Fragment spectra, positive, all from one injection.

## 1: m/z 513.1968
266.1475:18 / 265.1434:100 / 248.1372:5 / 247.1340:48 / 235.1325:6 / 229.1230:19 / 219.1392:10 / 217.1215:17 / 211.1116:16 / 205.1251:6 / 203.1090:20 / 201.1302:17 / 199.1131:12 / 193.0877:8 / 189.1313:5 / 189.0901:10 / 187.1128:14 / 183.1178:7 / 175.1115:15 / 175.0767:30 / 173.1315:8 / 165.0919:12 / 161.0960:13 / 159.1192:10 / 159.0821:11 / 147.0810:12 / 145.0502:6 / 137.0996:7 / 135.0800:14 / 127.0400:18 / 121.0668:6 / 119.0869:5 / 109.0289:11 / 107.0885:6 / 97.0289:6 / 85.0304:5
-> Composition C24H33O12+; not identified further. Observed at 3.3 min.
Annotated peaks: 97.0289 = C5H5O2+; 109.0289 = C6H5O2+; 119.0869 = C9H11+; 127.0400 = C6H7O3+; 145.0502 = C6H9O4+; 147.0810 = C10H11O+; 159.0821 = C11H11O+; 161.0960 = C11H13O+; 165.0919 = C10H13O2+; 175.0767 = C11H11O2+; 183.1178 = C14H15+; 187.1128 = C13H15O+; 193.0877 = C11H13O3+; 199.1131 = C14H15O+; 203.1090 = C13H15O2+; 205.1251 = C13H17O2+; 211.1116 = C15H15O+; 219.1392 = C14H19O2+; 229.1230 = C15H17O2+; 247.1340 = C15H19O3+; 265.1434 = C15H21O4+

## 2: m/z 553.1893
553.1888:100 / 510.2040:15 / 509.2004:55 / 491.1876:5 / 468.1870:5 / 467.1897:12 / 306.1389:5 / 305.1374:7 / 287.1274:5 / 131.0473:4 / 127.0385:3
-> Ion C24H34NaO13+, likely [M+Na]+ of C24H34O13; structure open. Observed at 3.3 min.
Annotated peaks: 127.0385 = C4H8NaO3+; 131.0473 = C7H8NaO+; 287.1274 = C15H20NaO4+; 305.1374 = C15H22NaO5+; 467.1897 = C21H32NaO10+ loss of C3H2O3; 509.2004 = C23H34NaO11+ loss of CO2; 553.1888 = precursor

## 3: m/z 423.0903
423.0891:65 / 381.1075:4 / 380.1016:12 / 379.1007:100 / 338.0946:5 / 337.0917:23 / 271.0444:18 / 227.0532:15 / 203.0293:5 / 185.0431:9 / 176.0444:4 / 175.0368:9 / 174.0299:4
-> Ion C17H20NaO11+, likely [M+Na]+ of C17H20O11; structure open. Class: Organooxygen compounds. Observed at 3.8 min.
Structure candidates for C17H20O11 [M+Na]+, most likely first: 0.21 COC(=O)c1ccccc1OC1OC(COC(=O)CC(=O)O)C(O)C(O)C1O (in silico); 0.79 something else
Annotated peaks: 175.0368 = C8H8NaO3+; 185.0431 = C6H10NaO5+; 227.0532 = C8H12NaO6+; 271.0444 = C9H12NaO8+; 337.0917 = C14H18NaO8+ loss of C3H2O3; 379.1007 = C16H20NaO9+ loss of CO2; 423.0891 = precursor

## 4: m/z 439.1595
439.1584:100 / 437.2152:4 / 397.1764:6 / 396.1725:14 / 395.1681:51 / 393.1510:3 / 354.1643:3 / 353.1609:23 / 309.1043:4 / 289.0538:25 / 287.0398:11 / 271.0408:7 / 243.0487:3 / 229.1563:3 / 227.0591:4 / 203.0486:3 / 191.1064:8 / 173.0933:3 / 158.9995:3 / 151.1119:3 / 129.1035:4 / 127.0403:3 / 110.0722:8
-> Ion C19H28NaO10+, likely [M+Na]+ of C19H28O10; structure open. Observed at 3.8 min.
Annotated peaks: 127.0403 = C6H7O3+; 151.1119 = C10H15O+; 191.1064 = C10H16NaO2+; 229.1563 = C14H22NaO+; 243.0487 = C8H12NaO7+; 289.0538 = C9H14NaO9+; 395.1681 = C18H28NaO8+ loss of CO2; 439.1584 = precursor

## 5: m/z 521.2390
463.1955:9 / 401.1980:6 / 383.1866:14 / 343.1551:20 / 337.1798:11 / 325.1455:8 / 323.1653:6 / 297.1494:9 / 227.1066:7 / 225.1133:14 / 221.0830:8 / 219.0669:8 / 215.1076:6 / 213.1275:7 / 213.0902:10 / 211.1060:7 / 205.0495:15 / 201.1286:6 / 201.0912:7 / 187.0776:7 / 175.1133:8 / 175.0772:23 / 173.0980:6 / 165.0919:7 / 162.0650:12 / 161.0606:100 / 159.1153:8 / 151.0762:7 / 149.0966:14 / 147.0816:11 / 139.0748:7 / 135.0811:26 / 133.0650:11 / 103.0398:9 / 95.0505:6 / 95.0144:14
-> Ion C27H37O10+, likely [M+H]+ of C27H36O10; structure open. Observed at 4.0 min.
Annotated peaks: 95.0144 = C5H3O2+; 95.0505 = C6H7O+; 103.0398 = C4H7O3+; 133.0650 = C9H9O+; 135.0811 = C9H11O+; 147.0816 = C10H11O+; 149.0966 = C10H13O+; 151.0762 = C9H11O2+; 161.0606 = C10H9O2+; 165.0919 = C10H13O2+; 173.0980 = C12H13O+; 175.0772 = C11H11O2+; 175.1133 = C12H15O+; 187.0776 = C12H11O2+; 201.0912 = C13H13O2+; 201.1286 = C14H17O+; 205.0495 = C11H9O4+; 213.1275 = C15H17O+; 215.1076 = C14H15O2+; 219.0669 = C12H11O4+; 221.0830 = C12H13O4+; 225.1133 = C12H17O4+; 227.1066 = C15H15O2+; 297.1494 = C19H21O3+; 323.1653 = C21H23O3+; 325.1455 = C20H21O4+; 337.1798 = C22H25O3+; 343.1551 = C20H23O5+; 383.1866 = C23H27O5+; 401.1980 = C23H29O6+

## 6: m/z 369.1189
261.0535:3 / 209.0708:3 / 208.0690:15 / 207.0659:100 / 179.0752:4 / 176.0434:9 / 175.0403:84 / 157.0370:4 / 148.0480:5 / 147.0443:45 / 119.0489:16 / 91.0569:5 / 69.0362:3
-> Composition C17H21O9+; not identified further. Class: Cinnamic acids and derivatives. Observed at 4.1 min.
Annotated peaks: 119.0489 = C8H7O+; 147.0443 = C9H7O2+; 175.0403 = C10H7O3+; 207.0659 = C11H11O4+

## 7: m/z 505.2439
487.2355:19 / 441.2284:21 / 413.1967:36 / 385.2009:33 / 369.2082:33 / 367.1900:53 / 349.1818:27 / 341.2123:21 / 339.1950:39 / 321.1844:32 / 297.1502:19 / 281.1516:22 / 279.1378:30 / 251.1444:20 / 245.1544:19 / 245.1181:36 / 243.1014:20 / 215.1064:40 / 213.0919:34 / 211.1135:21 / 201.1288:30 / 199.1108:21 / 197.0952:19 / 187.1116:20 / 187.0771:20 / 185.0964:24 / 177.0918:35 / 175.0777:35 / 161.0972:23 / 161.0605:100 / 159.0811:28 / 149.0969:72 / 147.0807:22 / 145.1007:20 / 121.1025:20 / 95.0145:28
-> Ion C27H37O9+, likely [M+H]+ of C27H36O9; structure open. Observed at 4.1 min.
Structure candidates for C27H36O9 [M+H]+, most likely first: 0.10 COC(=O)CC(O)C1(C)C(C(C)(C)O)CC(=O)C2(C)C1CCC1(C)C(c3ccoc3)OC(=O)C3OC312; 0.90 something else
Annotated peaks: 95.0145 = C5H3O2+; 121.1025 = C9H13+; 147.0807 = C10H11O+; 149.0969 = C10H13O+; 159.0811 = C11H11O+; 161.0605 = C10H9O2+; 161.0972 = C11H13O+; 175.0777 = C11H11O2+; 177.0918 = C11H13O2+; 185.0964 = C13H13O+; 187.0771 = C12H11O2+; 187.1116 = C13H15O+; 201.1288 = C14H17O+; 211.1135 = C15H15O+; 213.0919 = C14H13O2+; 215.1064 = C14H15O2+; 243.1014 = C15H15O3+; 245.1181 = C15H17O3+; 245.1544 = C16H21O2+; 251.1444 = C18H19O+; 279.1378 = C19H19O2+; 297.1502 = C19H21O3+; 341.2123 = C22H29O3+; 367.1900 = C23H27O4+; 369.2082 = C23H29O4+; 385.2009 = C23H29O5+; 413.1967 = C24H29O6+ loss of C3H8O3; 441.2284 = C26H33O6+ loss of CH2O2 + H2O; 487.2355 = C27H35O8+ loss of H2O

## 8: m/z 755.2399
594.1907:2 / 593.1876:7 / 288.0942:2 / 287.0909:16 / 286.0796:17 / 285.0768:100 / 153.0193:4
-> Ion C34H43O19+, likely [M+H]+ of C34H42O19; structure open. Class: Flavonoids. Observed at 4.2 min.
Structure candidates for C34H42O19 [M+H]+, most likely first: 0.13 COc1ccc(-c2cc(=O)c3c(O)cc(OC4OC(COC5OC(C)C(O)C(O)C5O)C(O)C(O)C4OC4OC(CO)C(O)C(O)C4O)cc3o2)cc1; 0.87 something else
Annotated peaks: 285.0768 = C16H13O5+; 593.1876 = C28H33O14+

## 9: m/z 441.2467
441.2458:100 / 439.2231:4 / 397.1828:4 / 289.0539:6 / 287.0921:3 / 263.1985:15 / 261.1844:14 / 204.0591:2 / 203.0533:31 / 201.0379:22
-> Ion C21H38NaO8+, likely [M+Na]+ of C21H38O8; structure open. Observed at 4.2 min.
Annotated peaks: 201.0379 = C6H10NaO6+; 203.0533 = C6H12NaO6+; 261.1844 = C15H26NaO2+; 263.1985 = C15H28NaO2+; 441.2458 = precursor

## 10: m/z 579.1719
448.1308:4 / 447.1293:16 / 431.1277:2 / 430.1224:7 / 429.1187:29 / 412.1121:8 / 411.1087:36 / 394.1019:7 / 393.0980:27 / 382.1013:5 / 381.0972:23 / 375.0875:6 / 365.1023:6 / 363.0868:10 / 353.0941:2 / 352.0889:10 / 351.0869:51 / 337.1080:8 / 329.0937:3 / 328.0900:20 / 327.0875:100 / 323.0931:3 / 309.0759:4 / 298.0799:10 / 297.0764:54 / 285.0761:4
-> Ion C27H31O14+, likely [M+H]+ of C27H30O14; structure open. Class: Flavonoids. Observed at 4.2 min.
Annotated peaks: 297.0764 = C17H13O5+; 327.0875 = C18H15O6+; 337.1080 = C20H17O5+; 351.0869 = C20H15O6+; 365.1023 = C21H17O6+; 381.0972 = C21H17O7+; 411.1087 = C22H19O8+; 429.1187 = C22H21O9+; 447.1293 = C22H23O10+

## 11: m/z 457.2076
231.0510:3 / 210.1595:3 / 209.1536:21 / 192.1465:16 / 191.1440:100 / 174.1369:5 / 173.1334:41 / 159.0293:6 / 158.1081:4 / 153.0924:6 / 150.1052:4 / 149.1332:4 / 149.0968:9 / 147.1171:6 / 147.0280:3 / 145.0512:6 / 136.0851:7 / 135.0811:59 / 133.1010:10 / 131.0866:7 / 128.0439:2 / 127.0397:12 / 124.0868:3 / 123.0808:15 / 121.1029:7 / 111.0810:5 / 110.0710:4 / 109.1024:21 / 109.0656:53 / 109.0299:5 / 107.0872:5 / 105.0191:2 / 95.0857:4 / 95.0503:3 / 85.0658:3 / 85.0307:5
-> Composition C22H33O10+; not identified further. Observed at 4.3 min.
Annotated peaks: 107.0872 = C8H11+; 109.0299 = C6H5O2+; 109.0656 = C7H9O+; 109.1024 = C8H13+; 111.0810 = C7H11O+; 121.1029 = C9H13+; 123.0808 = C8H11O+; 127.0397 = C6H7O3+; 131.0866 = C10H11+; 133.1010 = C10H13+; 135.0811 = C9H11O+; 145.0512 = C6H9O4+; 147.1171 = C11H15+; 149.0968 = C10H13O+; 149.1332 = C11H17+; 153.0924 = C9H13O2+; 159.0293 = C6H7O5+; 173.1334 = C13H17+; 191.1440 = C13H19O+; 209.1536 = C13H21O2+

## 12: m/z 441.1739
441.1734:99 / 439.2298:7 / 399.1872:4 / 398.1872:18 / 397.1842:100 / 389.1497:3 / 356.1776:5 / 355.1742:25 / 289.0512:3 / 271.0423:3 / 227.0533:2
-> Ion C19H30NaO10+, likely [M+Na]+ of C19H30O10; structure open. Observed at 4.3 min.
Annotated peaks: 355.1742 = C16H28NaO7+ loss of C3H2O3; 397.1842 = C18H30NaO8+ loss of CO2; 441.1734 = precursor

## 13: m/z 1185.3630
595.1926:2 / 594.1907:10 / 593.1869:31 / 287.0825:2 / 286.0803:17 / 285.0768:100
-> Composition C56H65O28+; not identified further. Observed at 4.5 min.
Structure candidates for C28H32O14 [2M+H]+, most likely first: 0.22 Fortunellin, COc1ccc(-c2cc(=O)c3c(O)cc(OC4OC(CO)C(O)C(O)C4OC4OC(C)C(O)C(O)C4O)cc3o2)cc1; 0.05 Acacetin-7-O-rutinoside, COc1ccc(-c2cc(=O)c3c(O)cc(OC4OC(COC5OC(C)C(O)C(O)C5O)C(O)C(O)C4O)cc3o2)cc1; 0.73 something else
Annotated peaks: 285.0768 = C16H13O5+

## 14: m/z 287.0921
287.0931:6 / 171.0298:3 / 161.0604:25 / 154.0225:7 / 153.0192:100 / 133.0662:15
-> [M+H]+ of isosakuranetin (C16H14O5); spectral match. c1cc(C2CC(=O)c3c(O)cc(O)cc3O2)ccc1OC No standard was run, so an isomer is possible. Class: Phenylpropanoids and polyketides / Flavonoids. Observed at 4.6 min.
Annotated peaks: 133.0662 = C9H9O+; 153.0192 = C7H5O4+; 161.0604 = C10H9O2+; 287.0931 = precursor

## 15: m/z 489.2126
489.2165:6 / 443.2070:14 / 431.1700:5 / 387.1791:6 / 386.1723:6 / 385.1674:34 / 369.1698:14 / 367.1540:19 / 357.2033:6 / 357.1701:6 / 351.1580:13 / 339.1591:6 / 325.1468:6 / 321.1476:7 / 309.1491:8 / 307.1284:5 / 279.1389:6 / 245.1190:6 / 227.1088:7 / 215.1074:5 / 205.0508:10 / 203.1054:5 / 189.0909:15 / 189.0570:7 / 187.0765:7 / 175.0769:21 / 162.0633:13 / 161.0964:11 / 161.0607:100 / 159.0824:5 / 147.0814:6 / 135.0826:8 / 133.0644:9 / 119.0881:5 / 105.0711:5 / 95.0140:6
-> Ion C26H33O9+, likely [M+H]+ of C26H32O9; structure open. Observed at 4.7 min.
Annotated peaks: 95.0140 = C5H3O2+; 105.0711 = C8H9+; 147.0814 = C10H11O+; 159.0824 = C11H11O+; 161.0607 = C10H9O2+; 161.0964 = C11H13O+; 175.0769 = C11H11O2+; 187.0765 = C12H11O2+; 189.0570 = C11H9O3+; 189.0909 = C12H13O2+; 205.0508 = C11H9O4+; 215.1074 = C14H15O2+; 227.1088 = C15H15O2+; 245.1190 = C15H17O3+; 279.1389 = C19H19O2+; 309.1491 = C20H21O3+; 325.1468 = C20H21O4+; 339.1591 = C21H23O4+; 357.1701 = C21H25O5+; 367.1540 = C22H23O5+; 369.1698 = C22H25O5+; 385.1674 = C22H25O6+; 431.1700 = C23H27O8+ loss of C3H6O; 443.2070 = C25H31O7+ loss of CH2O2; 489.2165 = precursor

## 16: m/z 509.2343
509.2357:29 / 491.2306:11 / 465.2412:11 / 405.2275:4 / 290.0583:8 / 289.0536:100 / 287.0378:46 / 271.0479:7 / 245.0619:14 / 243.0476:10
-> Ion C24H38NaO10+, likely [M+Na]+ of C24H38O10; structure open. Observed at 5.1 min.
Annotated peaks: 243.0476 = C8H12NaO7+; 245.0619 = C17H9O2+; 271.0479 = C11H11O8+; 287.0378 = C9H12NaO9+; 289.0536 = C9H14NaO9+; 491.2306 = C24H36NaO9+ loss of H2O; 509.2357 = precursor

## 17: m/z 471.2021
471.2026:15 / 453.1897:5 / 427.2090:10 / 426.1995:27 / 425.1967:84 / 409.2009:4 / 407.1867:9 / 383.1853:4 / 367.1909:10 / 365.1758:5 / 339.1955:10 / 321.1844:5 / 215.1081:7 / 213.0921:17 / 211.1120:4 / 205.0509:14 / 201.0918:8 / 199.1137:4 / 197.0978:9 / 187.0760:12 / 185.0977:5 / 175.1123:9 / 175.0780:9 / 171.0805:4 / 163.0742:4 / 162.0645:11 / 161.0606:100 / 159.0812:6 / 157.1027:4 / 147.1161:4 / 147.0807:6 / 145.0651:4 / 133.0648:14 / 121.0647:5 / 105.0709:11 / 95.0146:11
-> C26H30O8, [M+H]+: Limonin or an isomer (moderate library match). CC1(C)OC2CC(=O)OCC23C1CC(=O)C1(C)C3CCC2(C)C(c3ccoc3)OC(=O)C3OC321. Class: Prenol lipids. Observed at 5.5 min.
Annotated peaks: 105.0709 = C8H9+; 121.0647 = C8H9O+; 133.0648 = C9H9O+; 145.0651 = C10H9O+; 147.0807 = C10H11O+; 157.1027 = C12H13+; 159.0812 = C11H11O+; 161.0606 = C10H9O2+; 171.0805 = C12H11O+; 175.1123 = C12H15O+; 187.0760 = C12H11O2+; 197.0978 = C14H13O+; 205.0509 = C11H9O4+; 213.0921 = C14H13O2+; 215.1081 = C14H15O2+; 339.1955 = C22H27O3+; 365.1758 = C23H25O4+; 367.1909 = C23H27O4+; 407.1867 = C25H27O5+ loss of CH2O2 + H2O; 409.2009 = C25H29O5+ loss of CH2O3; 425.1967 = C25H29O6+ loss of CH2O2; 471.2026 = precursor

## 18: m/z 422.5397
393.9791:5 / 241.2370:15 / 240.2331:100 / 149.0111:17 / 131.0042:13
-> No confident match or formula. Observed at 5.6 min.

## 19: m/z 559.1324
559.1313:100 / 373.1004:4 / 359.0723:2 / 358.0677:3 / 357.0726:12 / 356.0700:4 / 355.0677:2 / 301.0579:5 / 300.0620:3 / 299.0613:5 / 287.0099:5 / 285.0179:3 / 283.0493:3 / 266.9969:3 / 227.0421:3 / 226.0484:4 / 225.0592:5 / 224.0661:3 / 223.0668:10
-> Unknown. Observed at 8.9 min.

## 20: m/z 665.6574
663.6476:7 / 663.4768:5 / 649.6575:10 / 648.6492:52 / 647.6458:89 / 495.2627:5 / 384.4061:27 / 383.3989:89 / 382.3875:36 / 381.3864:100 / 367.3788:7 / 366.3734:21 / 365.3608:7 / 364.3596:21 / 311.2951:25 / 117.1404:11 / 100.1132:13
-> Ion C42H85N2O3+, likely [M+H]+ of C42H84N2O3; structure open. Class: Fatty Acyls. Observed at 11.3 min.
Structure candidates for C42H84N2O3 [M+H]+, most likely first: 0.19 CCCCCCCCCCCCCCCCCC(=O)NCCCCCCNC(=O)CCCCCCCCCCC(O)CCCCCC (in silico); 0.81 something else
Annotated peaks: 100.1132 = C6H14N+; 117.1404 = C6H17N2+; 311.2951 = C20H39O2+; 364.3596 = C24H46NO+; 366.3734 = C24H48NO+; 381.3864 = C24H49N2O+; 647.6458 = C42H83N2O2+ loss of H2O

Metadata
Source given for the study: food metagenome
Instrument: maXis
Sample: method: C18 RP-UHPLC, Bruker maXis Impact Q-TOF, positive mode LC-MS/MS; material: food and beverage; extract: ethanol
Title: Global Foodomics dataset 3500
Repository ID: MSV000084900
